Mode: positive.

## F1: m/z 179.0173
above 30% of base peak: 101.0034 [C2H6NaOS+]
10-30%: 107.0001,107.9980,116.0055,117.0032
below 10%: 61.0112,86.0038,97.9949,98.9924,134.9565,137.0825,137.9996,147.0050,150.9511
-> Composition C4H12NaO2S2+; not identified further. Another ion of the same compound would help confirm this. Retention time: 85 s.

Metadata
Species: Mus musculus
Acquired on: Q Exactive
Preparation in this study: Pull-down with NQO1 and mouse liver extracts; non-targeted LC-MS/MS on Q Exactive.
Sample metadata: material: liver extract
Project: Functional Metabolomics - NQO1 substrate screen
